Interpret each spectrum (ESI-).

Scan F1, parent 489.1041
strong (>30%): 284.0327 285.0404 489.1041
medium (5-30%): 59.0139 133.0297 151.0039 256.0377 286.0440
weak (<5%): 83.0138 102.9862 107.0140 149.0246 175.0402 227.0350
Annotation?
Ion C23H21O12-, likely [M-H]- of C23H22O12; structure open. CE 27.5.
Fragment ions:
  m/z 59.0139 C2H3O2-
  m/z 133.0297 C8H5O2-
  m/z 284.0327 C15H8O6-•
  m/z 285.0404 C15H9O6-
  m/z 489.1041 C23H21O12- (precursor)

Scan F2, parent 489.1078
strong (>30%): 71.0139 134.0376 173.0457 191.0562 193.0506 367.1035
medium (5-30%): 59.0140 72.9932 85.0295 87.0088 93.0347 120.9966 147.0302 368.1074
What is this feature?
Best formula C20H26O12S as [M-H]-; not identified further. CE 27.5.
Fragment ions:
  m/z 59.0140 C2H3O2-
  m/z 71.0139 C3H3O2-
  m/z 72.9932 C2HO3-
  m/z 85.0295 C4H5O2-
  m/z 87.0088 C3H3O3-
  m/z 93.0347 C6H5O-
  m/z 120.9966 C3H5O3S-
  m/z 134.0376 C8H6O2-•
  m/z 147.0302 C5H7O5-
  m/z 173.0457 C7H9O5-
  m/z 191.0562 C7H11O6-
  m/z 193.0506 C10H9O4-
  m/z 367.1035 C17H19O9-

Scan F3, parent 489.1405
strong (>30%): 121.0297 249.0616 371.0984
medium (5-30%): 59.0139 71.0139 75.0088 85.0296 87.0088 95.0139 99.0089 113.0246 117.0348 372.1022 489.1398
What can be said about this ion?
Ion C24H25O11-, likely [M-H]- of C24H26O11; structure open. CE 27.5.
Fragment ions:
  m/z 59.0139 C2H3O2-
  m/z 71.0139 C3H3O2-
  m/z 75.0088 C2H3O3-
  m/z 85.0296 C4H5O2-
  m/z 87.0088 C3H3O3-
  m/z 95.0139 C5H3O2-
  m/z 99.0089 C4H3O3-
  m/z 113.0246 C5H5O3-
  m/z 117.0348 C8H5O-
  m/z 121.0297 C7H5O2-
  m/z 249.0616 C9H13O8-
  m/z 371.0984 C16H19O10-
  m/z 489.1398 C24H25O11- (precursor)

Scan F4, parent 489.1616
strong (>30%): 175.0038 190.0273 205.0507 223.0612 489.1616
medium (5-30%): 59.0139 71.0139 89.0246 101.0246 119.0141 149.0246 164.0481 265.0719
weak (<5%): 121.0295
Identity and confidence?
The ion is C21H29O13-. CE 27.5.
Fragment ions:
  m/z 59.0139 C2H3O2-
  m/z 71.0139 C3H3O2-
  m/z 89.0246 C3H5O3-
  m/z 101.0246 C4H5O3-
  m/z 121.0295 C7H5O2-
  m/z 149.0246 C8H5O3-
  m/z 164.0481 C9H8O3-•
  m/z 190.0273 C10H6O4-•
  m/z 205.0507 C11H9O4-
  m/z 223.0612 C11H11O5-
  m/z 265.0719 C13H13O6-
  m/z 489.1616 C21H29O13- (precursor)

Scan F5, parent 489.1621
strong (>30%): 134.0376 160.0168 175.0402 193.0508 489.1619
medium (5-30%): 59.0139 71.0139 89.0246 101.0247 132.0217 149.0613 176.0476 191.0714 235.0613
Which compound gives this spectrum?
The ion is C21H29O13-. CE 27.5.
Fragment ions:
  m/z 59.0139 C2H3O2-
  m/z 71.0139 C3H3O2-
  m/z 89.0246 C3H5O3-
  m/z 101.0247 C4H5O3-
  m/z 134.0376 C8H6O2-•
  m/z 149.0613 C9H9O2-
  m/z 175.0402 C10H7O3-
  m/z 191.0714 C11H11O3-
  m/z 193.0508 C10H9O4-
  m/z 235.0613 C12H11O5-
  m/z 489.1619 C21H29O13- (precursor)

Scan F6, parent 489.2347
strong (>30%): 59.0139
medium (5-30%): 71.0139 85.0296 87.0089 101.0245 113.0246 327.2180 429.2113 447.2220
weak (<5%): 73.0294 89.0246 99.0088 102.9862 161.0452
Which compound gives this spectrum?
The ion is C23H37O11-. CE 27.5.
Fragment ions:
  m/z 59.0139 C2H3O2-
  m/z 71.0139 C3H3O2-
  m/z 73.0294 C3H5O2-
  m/z 85.0296 C4H5O2-
  m/z 87.0089 C3H3O3-
  m/z 101.0245 C4H5O3-
  m/z 113.0246 C5H5O3-
  m/z 327.2180 C18H31O5-

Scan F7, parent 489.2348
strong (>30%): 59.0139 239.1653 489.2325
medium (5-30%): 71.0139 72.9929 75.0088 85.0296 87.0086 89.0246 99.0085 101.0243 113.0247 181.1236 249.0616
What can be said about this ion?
The ion is C23H37O11-. CE 27.5.
Fragment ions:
  m/z 59.0139 C2H3O2-
  m/z 71.0139 C3H3O2-
  m/z 72.9929 C2HO3-
  m/z 75.0088 C2H3O3-
  m/z 85.0296 C4H5O2-
  m/z 87.0086 C3H3O3-
  m/z 89.0246 C3H5O3-
  m/z 99.0085 C4H3O3-
  m/z 101.0243 C4H5O3-
  m/z 113.0247 C5H5O3-
  m/z 181.1236 C11H17O2-
  m/z 239.1653 C14H23O3-
  m/z 249.0616 C9H13O8-
  m/z 489.2325 C23H37O11- (precursor)

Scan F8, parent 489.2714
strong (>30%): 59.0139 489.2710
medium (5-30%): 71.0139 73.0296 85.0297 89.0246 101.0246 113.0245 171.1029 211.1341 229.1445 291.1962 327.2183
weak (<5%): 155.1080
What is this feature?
Ion C24H41O10-, likely [M-H]- of C24H42O10; structure open. CE 27.5.
Ranked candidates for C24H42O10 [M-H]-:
  CCC=CCC(O)C(C=CC(O)CCCCCCCC(=O)O)OC1OC(CO)C(O)C(O)C1O (in silico) 0.13
  none of these 0.87
Fragment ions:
  m/z 59.0139 C2H3O2-
  m/z 71.0139 C3H3O2-
  m/z 73.0296 C3H5O2-
  m/z 85.0297 C4H5O2-
  m/z 89.0246 C3H5O3-
  m/z 101.0246 C4H5O3-
  m/z 113.0245 C5H5O3-
  m/z 155.1080 C9H15O2-
  m/z 171.1029 C9H15O3-
  m/z 211.1341 C12H19O3-
  m/z 229.1445 C12H21O4-
  m/z 291.1962 C18H27O3-
  m/z 327.2183 C18H31O5-
  m/z 489.2710 C24H41O10- (precursor)

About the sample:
Organism listed for the study: Phyllostachys edulis
MS platform: Q Exactive
Title: Reference metabolome of Phyllostachys edulis, several tissues, redundant spectra removed
